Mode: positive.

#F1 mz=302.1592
103.039 = 300 (C4H7O3+)
114.055 = 280 (C5H8NO2+)
115.039 = 43 (C5H7O3+)
132.102 = 54 (C6H14NO2+)
143.070 = 49 (C7H11O3+)
171.065 = 66 (C8H11O4+)
171.076 = 45
171.102 = 45 (C9H15O3+)
182.118 = 999 (C10H16NO2+)
183.121 = 51
188.128 = 97 (C9H18NO3+)
189.076 = 116 (C8H13O5+)
200.128 = 187 (C10H18NO3+)
210.112 = 77 (C11H16NO3+ loss of C3H8O3)
212.107 = 49 (C14H14NO+ loss of H10O5)
228.123 = 136 (C11H18NO4+ loss of C3H6O2)
256.097 = 69
256.118 = 63 (C12H18NO5+ loss of C2H6O)
256.155 = 52 (C13H22NO4+ loss of CH2O2)
284.149 = 63 (C14H22NO5+ loss of H2O)
302.160 = 730 (precursor)
Call: Composition C14H24NO6+; not identified further. It comes off at 168 s.

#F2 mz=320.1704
103.039 = 88 (C4H7O3+)
114.055 = 292 (C5H8NO2+)
115.039 = 110 (C5H7O3+)
182.118 = 999 (C10H16NO2+)
183.121 = 59
188.128 = 45 (C9H18NO3+)
189.076 = 204 (C8H13O5+)
200.128 = 180 (C10H18NO3+)
210.112 = 56 (C11H16NO3+)
228.123 = 340 (C11H18NO4+ loss of C3H8O3)
302.160 = 574 (C14H24NO6+ loss of H2O)
303.163 = 58
Call: Ion C14H26NO7+, likely [M+H]+ of C14H25NO7; structure open. Likely class: Carboxylic acids and derivatives. It comes off at 173 s.

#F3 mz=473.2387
116.071 = 50 (C5H10NO2+)
129.102 = 59 (C6H13N2O+)
130.050 = 57 (C5H8NO3+)
130.065 = 43 (C9H8N+)
141.102 = 74 (C7H13N2O+)
147.077 = 64 (C5H11N2O3+)
148.060 = 164 (C5H10NO4+)
156.081 = 59 (C11H10N+)
158.097 = 599 (C11H12N+)
184.097 = 142 (C9H14NO3+)
185.107 = 366 (C12H13N2+)
186.112 = 47
196.076 = 175 (C13H10NO+)
200.128 = 60 (C10H18NO3+)
212.092 = 999 (C10H14NO4+)
213.095 = 192
214.107 = 45 (C10H16NO4+)
228.123 = 83 (C11H18NO4+)
243.134 = 71 (C11H19N2O4+)
246.145 = 55 (C10H20N3O4+)
247.129 = 50 (C10H19N2O5+)
253.119 = 110 (C12H17N2O4+)
261.145 = 107 (C11H21N2O5+)
271.129 = 123 (C12H19N2O5+)
298.192 = 378 (C18H24N3O+)
299.124 = 101 (C13H19N2O6+)
299.195 = 60
302.171 = 76 (C13H24N3O5+)
309.160 = 43 (C19H21N2O2+)
326.187 = 77 (C19H24N3O2+)
360.108 = 43
Call: Ion C24H33N4O6+, likely [M+H]+ of C24H32N4O6; structure open. It comes off at 174 s.

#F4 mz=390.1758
103.039 = 146 (C4H7O3+)
132.102 = 115 (C6H14NO2+)
139.039 = 244 (C7H7O3+)
140.071 = 135 (C7H10NO2+)
149.023 = 85 (C8H5O3+)
167.034 = 205 (C8H7O4+)
169.086 = 123 (C9H13O3+)
184.060 = 301 (C8H10NO4+)
185.044 = 69 (C8H9O5+)
188.128 = 127 (C9H18NO3+)
206.118 = 98 (C12H16NO2+)
208.133 = 859 (C12H18NO2+)
209.136 = 69
213.076 = 88 (C10H13O5+)
224.128 = 165 (C12H18NO3+)
234.113 = 165
236.128 = 92 (C13H18NO3+)
241.071 = 100 (C11H13O6+)
252.123 = 999 (C13H18NO4+)
253.127 = 93
254.139 = 214 (C13H20NO4+)
259.082 = 312 (C11H15O7+)
270.134 = 213 (C13H20NO5+)
280.118 = 123 (C14H18NO5+)
280.154 = 65 (C15H22NO4+)
282.170 = 67 (C15H24NO4+)
298.129 = 163 (C14H20NO6+ loss of C3H8O3)
298.165 = 68 (C15H24NO5+ loss of C2H4O4)
308.149 = 106 (C16H22NO5+ loss of CH6O4)
326.160 = 317 (C16H24NO6+ loss of CH2O2 + H2O)
328.176 = 348 (C16H26NO6+ loss of CH2O3)
329.179 = 55
336.144 = 77 (C17H22NO6+ loss of 3 H2O)
354.155 = 121 (C17H24NO7+ loss of 2 H2O)
372.166 = 754 (C17H26NO8+ loss of H2O)
373.169 = 108
Call: Composition C17H28NO9+; not identified further. Likely class: Carboxylic acids and derivatives. It comes off at 174 s.

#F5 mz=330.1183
102.055 = 101 (C4H8NO2+)
116.071 = 101 (C5H10NO2+)
130.050 = 634 (C5H8NO3+)
132.102 = 256 (C6H14NO2+)
137.023 = 132 (C7H5O3+)
141.018 = 310 (C6H5O4+)
148.061 = 688 (C5H10NO4+)
153.018 = 105 (C7H5O4+)
155.070 = 195 (C8H11O3+)
156.066 = 182 (C7H10NO3+)
158.097 = 74 (C11H12N+)
168.102 = 76 (C9H14NO2+)
170.081 = 114 (C8H12NO3+)
176.107 = 134 (C11H14NO+)
181.013 = 75 (C8H5O5+)
182.045 = 268 (C8H8NO4+)
192.102 = 79 (C11H14NO2+)
194.118 = 67 (C11H16NO2+)
198.076 = 175 (C9H12NO4+)
204.102 = 139 (C12H14NO2+)
208.097 = 109 (C11H14NO3+)
210.040 = 155 (C9H8NO5+)
212.055 = 68 (C9H10NO5+)
212.092 = 150 (C10H14NO4+)
214.107 = 114 (C10H16NO4+)
220.097 = 179 (C12H14NO3+)
222.113 = 405 (C12H16NO3+)
238.108 = 251 (C12H16NO4+ loss of C2H4O4)
240.123 = 220 (C12H18NO4+ loss of C2H2O4)
248.092 = 157 (C13H14NO4+ loss of CH6O4)
250.108 = 93 (C13H16NO4+ loss of CH4O4)
266.103 = 999 (C13H16NO5+ loss of CH2O2 + H2O)
267.106 = 106
284.113 = 814 (C13H18NO6+ loss of CH2O2)
285.116 = 81
330.118 = 72 (precursor)
Call: Ion C14H20NO8+, likely [M+H]+ of C14H19NO8; structure open. It comes off at 174 s.

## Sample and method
Species: Streptomyces sp. CF386
Mass spectrometer: Q Exactive
Method: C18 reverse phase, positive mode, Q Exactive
Strain: Streptomyces sp. CF386
Material: culture supernatant
Medium: R2A
Extract: methanol-water (1:1)
Study: Populus trees 153 microbial isolates
